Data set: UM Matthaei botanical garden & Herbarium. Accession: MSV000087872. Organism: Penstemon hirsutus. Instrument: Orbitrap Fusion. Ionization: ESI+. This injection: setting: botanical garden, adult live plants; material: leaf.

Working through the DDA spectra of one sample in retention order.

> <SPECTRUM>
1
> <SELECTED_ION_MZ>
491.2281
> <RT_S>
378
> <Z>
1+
1) 121.1016	100
2) 163.0756	65
3) 149.0964	60
4) 123.1171	51 C9H15+
5) 135.0807	47
6) 107.0860	32 C8H11+
7) 93.0704	28 C7H9+
8) 81.0706	23 C6H9+
9) 117.0702	19 C9H9+
10) 165.0917	18
11) 181.0864	16 C10H13O3+
12) 491.2279	15 C26H35O9+ (precursor)
13) 151.1124	13 C10H15O+
14) 95.0862	12 C7H11+
15) 169.1225	12 C10H17O2+
16) 79.0550	12 C6H7+
17) 147.0808	11
18) 97.0289	11 C5H5O2+
19) 119.0860	11 C9H11+
20) 167.1069	10
21) 145.0648	10 C10H9O+
22) 69.0342	10 C4H5O+
23) 147.0440	9 C9H7O2+
24) 105.0702	9 C8H9+
25) 127.0391	8 C6H7O3+
26) 109.1018	8 C8H13+
27) 107.0499	7 C7H7O+
28) 311.1480	7 C16H23O6+
29) 91.0547	7 C7H7+
30) 121.0652	7 C8H9O+
31) 85.0293	7 C4H5O2+
32) 133.0651	7 C9H9O+
33) 161.0600	6 C10H9O2+
34) 81.0342	6 C5H5O+
35) 95.0496	5 C6H7O+
36) 99.0448	5 C5H7O2+
Interpretation: Composition C26H35O9+; not identified further.

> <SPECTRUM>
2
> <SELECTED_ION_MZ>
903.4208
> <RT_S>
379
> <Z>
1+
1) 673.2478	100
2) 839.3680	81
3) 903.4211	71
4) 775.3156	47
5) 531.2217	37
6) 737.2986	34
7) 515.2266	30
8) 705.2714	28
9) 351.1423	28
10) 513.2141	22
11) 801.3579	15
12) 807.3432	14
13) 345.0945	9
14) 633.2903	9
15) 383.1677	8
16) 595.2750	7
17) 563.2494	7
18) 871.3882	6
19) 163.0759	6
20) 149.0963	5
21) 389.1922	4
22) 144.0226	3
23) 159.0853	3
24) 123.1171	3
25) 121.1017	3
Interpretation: No confident match or formula.

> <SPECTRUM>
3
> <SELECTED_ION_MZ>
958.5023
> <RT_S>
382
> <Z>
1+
1) 121.1015	100
2) 149.0963	70
3) 181.0861	67 C10H13O3+
4) 163.0755	61
5) 329.1754	56 C20H25O4+
6) 135.0807	35
7) 167.1069	25
8) 107.0860	20 C8H11+
9) 311.1473	19
10) 93.0704	15 C7H9+
11) 117.0703	11 C9H9+
12) 123.1172	7 C9H15+
13) 165.0914	6
14) 79.0549	6 C6H7+
15) 147.0806	6
16) 145.0648	5 C10H9O+
17) 293.1368	5
18) 495.2741	5 C30H39O6+
19) 153.0915	5 C9H13O2+
20) 91.0548	4 C7H7+
21) 133.0651	4 C9H9O+
22) 491.2296	4 C26H35O9+
23) 81.0705	4 C6H9+
24) 265.1414	4
25) 119.0860	4
26) 639.3150	4
27) 297.1855	4
28) 657.3276	4
29) 131.0859	4
30) 85.0655	3
31) 139.1119	3
32) 473.2190	3
33) 93.0339	3
34) 347.1854	3
35) 315.1956	3
36) 105.0701	3
Interpretation: Ion C47H76NO19+, likely [M+NH4]+ of C47H72O19; structure open.

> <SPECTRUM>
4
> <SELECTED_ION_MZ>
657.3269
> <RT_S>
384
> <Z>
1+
1) 121.1015	100
2) 149.0963	73
3) 163.0755	42
4) 107.0860	25 C8H11+
5) 135.0806	23
6) 117.0702	22 C9H9+
7) 93.0704	22 C7H9+
8) 167.1070	16
9) 123.1173	12 C9H15+
10) 181.0861	11 C10H13O3+
11) 145.0651	11 C10H9O+
12) 81.0706	10 C6H9+
13) 79.0549	10 C6H7+
14) 147.0805	8
15) 133.0651	8 C9H9O+
16) 311.1464	7
17) 105.0704	6 C8H9+
18) 165.0912	6
19) 119.0859	6 C9H11+
20) 329.1743	6 C20H25O4+
21) 127.0393	6 C6H7O3+
22) 107.0494	6 C7H7O+
23) 95.0862	6 C7H11+
24) 121.0650	5 C8H9O+
25) 293.1396	4 C16H21O5+
26) 109.0654	4
27) 131.0855	4
28) 639.3139	3
29) 125.0600	3
30) 151.1123	3
31) 109.0288	3
32) 477.2504	3
33) 657.3250	3 C36H49O11+ (precursor)
34) 69.0344	3
35) 153.0915	3
36) 91.0547	3
Interpretation: Ion formula probably C36H49O11+.

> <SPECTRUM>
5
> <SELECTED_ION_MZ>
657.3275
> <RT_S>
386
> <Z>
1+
1) 121.1015	100
2) 149.0963	68
3) 163.0755	54
4) 135.0807	32
5) 117.0702	30 C9H9+
6) 107.0861	26 C8H11+
7) 93.0704	24 C7H9+
8) 167.1070	16
9) 181.0859	15 C10H13O3+
10) 79.0549	13 C6H7+
11) 123.1171	12 C9H15+
12) 145.0656	11 C10H9O+
13) 105.0705	10 C8H9+
14) 133.0650	10 C9H9O+
15) 147.0803	8
16) 81.0706	8 C6H9+
17) 119.0858	7 C9H11+
18) 311.1518	7
19) 165.0916	7
20) 95.0861	6 C7H11+
21) 121.0651	6 C8H9O+
22) 91.0548	6 C7H7+
23) 131.0858	6 C10H11+
24) 125.0601	6 C7H9O2+
25) 69.0343	5 C4H5O+
26) 293.1388	5 C16H21O5+
27) 107.0496	5 C7H7O+
28) 137.0964	5 C9H13O+
29) 85.0290	5 C4H5O2+
30) 127.0393	5 C6H7O3+
31) 139.1121	4 C9H15O+
32) 639.3140	4 C36H47O10+
33) 329.1743	4 C20H25O4+
34) 151.1121	4 C10H15O+
35) 109.1015	4
36) 133.1013	4
Interpretation: Ion formula probably C36H49O11+.

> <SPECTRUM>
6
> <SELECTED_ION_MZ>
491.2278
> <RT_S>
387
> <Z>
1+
1) 123.1171	100 C9H15+
2) 163.0755	88
3) 121.1014	59
4) 135.0807	59
5) 149.0962	37
6) 81.0705	37 C6H9+
7) 151.1120	30 C10H15O+
8) 107.0859	29 C8H11+
9) 169.1225	29 C10H17O2+
10) 117.0703	26 C9H9+
11) 93.0704	22 C7H9+
12) 187.1328	21 C10H19O3+
13) 95.0862	19 C7H11+
14) 311.1483	17 C16H23O6+
15) 165.0913	17
16) 97.0289	16 C5H5O2+
17) 181.0862	16 C10H13O3+
18) 491.2284	14 C26H35O9+ (precursor)
19) 109.1017	13 C8H13+
20) 145.0648	12 C10H9O+
21) 105.0702	11 C8H9+
22) 79.0550	11 C6H7+
23) 133.0651	10 C9H9O+
24) 69.0707	9 C5H9+
25) 147.0440	9 C9H7O2+
26) 119.0859	9 C9H11+
27) 69.0342	9 C4H5O+
28) 147.0806	8
29) 143.0338	8 C6H7O4+
30) 91.0549	8 C7H7+
31) 93.0339	7 C6H5O+
32) 283.1542	7 C15H23O5+
33) 137.0964	7 C9H13O+
34) 167.1066	6
35) 121.0646	6 C8H9O+
36) 67.0550	6 C5H7+
Interpretation: Composition C26H35O9+; not identified further.

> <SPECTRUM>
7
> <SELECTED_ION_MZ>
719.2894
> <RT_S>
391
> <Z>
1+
1) 617.2213	100
2) 573.2338	86
3) 719.2873	43 C34H48NaO15+ (precursor)
4) 181.0857	39 C10H13O3+
5) 163.0758	38
6) 273.0591	34 C9H14NaO8+
7) 385.1628	29 C20H26NaO6+
8) 135.0805	23
9) 121.1014	16
10) 182.0892	15
11) 93.0705	13 C7H9+
12) 330.1781	12
13) 369.1708	11 C22H25O5+
14) 531.2211	10
15) 675.3003	10 C33H48NaO13+
16) 164.0789	10
17) 147.0802	10
18) 518.4277	9
19) 467.1196	8 C21H23O12+
20) 117.0701	8 C9H9+
21) 149.0961	8
22) 57.0347	6
Interpretation: Ion C34H48NaO15+, likely [M+Na]+ of C34H48O15; structure open.

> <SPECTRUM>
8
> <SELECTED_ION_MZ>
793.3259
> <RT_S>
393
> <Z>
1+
1) 691.2564	100 C32H44NaO15+
2) 793.3264	73 C37H54NaO17+ (precursor)
3) 531.2225	21
4) 549.2312	20
5) 369.1520	19 C16H26NaO8+
6) 533.2362	14
7) 163.0753	7
8) 121.1015	7
9) 746.2643	6
10) 351.1460	6 C18H23O7+
11) 670.3193	6
12) 103.9645	5
13) 146.9355	5
14) 453.3147	5 C31H42NaO+
15) 149.0973	5
16) 462.8369	5
17) 183.0252	5
18) 298.8226	5
Interpretation: Ion C37H54NaO17+, likely [M+Na]+ of C37H54O17; structure open.

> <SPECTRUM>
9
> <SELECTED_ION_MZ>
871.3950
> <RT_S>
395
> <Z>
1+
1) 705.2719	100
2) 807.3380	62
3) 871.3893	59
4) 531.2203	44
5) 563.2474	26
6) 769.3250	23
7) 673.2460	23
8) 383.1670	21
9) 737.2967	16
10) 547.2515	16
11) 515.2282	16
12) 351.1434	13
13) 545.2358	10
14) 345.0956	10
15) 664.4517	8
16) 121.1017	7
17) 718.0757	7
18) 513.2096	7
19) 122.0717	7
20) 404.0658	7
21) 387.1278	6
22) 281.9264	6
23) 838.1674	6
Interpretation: Unknown.

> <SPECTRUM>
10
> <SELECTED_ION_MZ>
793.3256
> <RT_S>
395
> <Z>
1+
1) 691.2574	100
2) 793.3242	84 C37H54NaO17+ (precursor)
3) 549.2317	42
4) 531.2193	29 C26H36NaO10+
5) 533.2357	26 C26H38NaO10+
6) 369.1530	15
7) 121.1013	8
8) 345.0947	6 C16H18NaO7+
9) 163.0760	5
10) 583.2621	5 C25H43O15+
11) 318.6860	4
12) 636.3680	4
13) 213.8844	4
14) 269.1573	4
Interpretation: Ion C37H54NaO17+, likely [M+Na]+ of C37H54O17; structure open.

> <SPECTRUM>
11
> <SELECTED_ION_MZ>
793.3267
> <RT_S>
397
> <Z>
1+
1) 691.2574	100
2) 793.3259	71 C37H54NaO17+ (precursor)
3) 549.2316	42
4) 533.2369	26
5) 369.1522	24 C16H26NaO8+
6) 531.2201	19 C26H36NaO10+
7) 345.0949	8 C16H18NaO7+
8) 389.1938	3
9) 163.0756	2
10) 373.1991	2
11) 209.1151	2
12) 559.2138	2
13) 135.0812	1
14) 183.0268	1
15) 447.1559	1
16) 121.1014	1
17) 711.2065	1
18) 533.5515	1
19) 518.5397	1
Interpretation: Ion C37H54NaO17+, likely [M+Na]+ of C37H54O17; structure open.

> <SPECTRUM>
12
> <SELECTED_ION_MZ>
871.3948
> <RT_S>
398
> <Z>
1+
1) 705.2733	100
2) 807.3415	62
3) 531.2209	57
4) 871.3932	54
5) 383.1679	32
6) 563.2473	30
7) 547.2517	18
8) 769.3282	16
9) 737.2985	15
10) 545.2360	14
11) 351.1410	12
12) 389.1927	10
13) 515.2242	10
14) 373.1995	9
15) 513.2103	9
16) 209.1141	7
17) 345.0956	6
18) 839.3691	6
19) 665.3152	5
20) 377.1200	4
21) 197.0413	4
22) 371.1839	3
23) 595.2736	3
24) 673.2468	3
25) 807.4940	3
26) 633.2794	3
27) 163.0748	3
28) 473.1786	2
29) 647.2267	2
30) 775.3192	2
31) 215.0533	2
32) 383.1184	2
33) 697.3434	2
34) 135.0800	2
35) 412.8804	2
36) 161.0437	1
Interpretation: No confident match or formula.

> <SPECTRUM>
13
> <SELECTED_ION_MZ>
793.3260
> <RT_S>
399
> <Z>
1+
1) 691.2576	100
2) 793.3257	65 C37H54NaO17+ (precursor)
3) 549.2325	37
4) 531.2202	27
5) 533.2365	21
6) 369.1515	21 C16H26NaO8+
7) 345.0941	5 C16H18NaO7+
8) 747.6445	4
9) 163.0752	4
10) 135.0804	3
11) 90.9633	2
Interpretation: Ion C37H54NaO17+, likely [M+Na]+ of C37H54O17; structure open.

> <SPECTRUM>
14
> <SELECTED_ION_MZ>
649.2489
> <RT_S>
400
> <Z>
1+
1) 163.0756	100
2) 121.1015	84
3) 149.0961	56
4) 145.0651	48 C10H9O+
5) 135.0808	47
6) 97.0290	42 C5H5O2+
7) 117.0703	38 C9H9+
8) 531.2236	25 C28H35O10+
9) 93.0704	24 C7H9+
10) 107.0861	24 C8H11+
11) 125.0240	15 C6H5O3+
12) 79.0551	12 C6H7+
13) 181.0863	12 C10H13O3+
14) 133.0651	11 C9H9O+
15) 465.1421	11 C22H25O11+
16) 105.0704	10 C8H9+
17) 161.0447	9 C6H9O5+
18) 305.1019	9 C16H17O6+
19) 143.0342	9 C6H7O4+
20) 385.1637	9 C22H25O6+
21) 119.0859	8 C9H11+
22) 123.1171	8 C9H15+
23) 81.0706	7 C6H9+
24) 147.0808	7
25) 91.0550	7 C7H7+
26) 447.1316	7
27) 161.0593	7 C10H9O2+
28) 329.1750	7 C20H25O4+
29) 69.0344	6 C4H5O+
30) 311.1644	6 C20H23O3+
31) 167.1069	6
32) 93.0340	5 C6H5O+
33) 255.0500	5 C11H11O7+
34) 121.0650	5 C8H9O+
35) 139.0387	5 C7H7O3+
36) 113.0238	5 C5H5O3+
Interpretation: Composition C32H41O14+; not identified further.

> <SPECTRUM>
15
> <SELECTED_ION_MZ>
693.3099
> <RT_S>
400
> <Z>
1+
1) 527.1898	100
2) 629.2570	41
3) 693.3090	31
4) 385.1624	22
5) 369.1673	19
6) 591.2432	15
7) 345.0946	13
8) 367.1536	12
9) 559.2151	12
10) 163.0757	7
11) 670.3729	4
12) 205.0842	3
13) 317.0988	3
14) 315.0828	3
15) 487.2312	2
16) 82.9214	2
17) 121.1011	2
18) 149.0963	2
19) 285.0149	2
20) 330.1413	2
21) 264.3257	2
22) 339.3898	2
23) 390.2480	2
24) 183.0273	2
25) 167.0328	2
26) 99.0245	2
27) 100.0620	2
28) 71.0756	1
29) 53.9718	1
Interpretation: Not annotated.

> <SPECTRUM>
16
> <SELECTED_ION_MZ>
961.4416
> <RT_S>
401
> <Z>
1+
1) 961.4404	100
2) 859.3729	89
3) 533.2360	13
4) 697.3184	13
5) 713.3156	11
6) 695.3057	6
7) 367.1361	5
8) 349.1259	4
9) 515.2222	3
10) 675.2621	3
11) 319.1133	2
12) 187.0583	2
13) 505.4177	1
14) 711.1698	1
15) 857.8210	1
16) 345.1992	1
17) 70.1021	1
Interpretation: No confident match or formula.

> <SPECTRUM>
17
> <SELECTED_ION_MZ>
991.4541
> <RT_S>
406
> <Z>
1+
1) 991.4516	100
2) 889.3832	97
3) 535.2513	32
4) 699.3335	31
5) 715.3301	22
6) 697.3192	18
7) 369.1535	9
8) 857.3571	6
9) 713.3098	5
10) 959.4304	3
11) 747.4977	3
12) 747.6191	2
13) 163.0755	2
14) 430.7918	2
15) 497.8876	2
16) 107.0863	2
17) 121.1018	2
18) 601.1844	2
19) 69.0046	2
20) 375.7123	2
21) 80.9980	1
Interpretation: Not annotated.

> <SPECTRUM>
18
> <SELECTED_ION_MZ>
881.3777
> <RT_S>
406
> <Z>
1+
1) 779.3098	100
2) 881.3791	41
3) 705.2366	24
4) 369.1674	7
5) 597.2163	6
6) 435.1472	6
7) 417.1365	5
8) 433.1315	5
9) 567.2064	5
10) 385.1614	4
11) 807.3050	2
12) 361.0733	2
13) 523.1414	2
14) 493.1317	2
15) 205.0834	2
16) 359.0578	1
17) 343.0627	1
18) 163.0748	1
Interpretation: No confident match or formula.
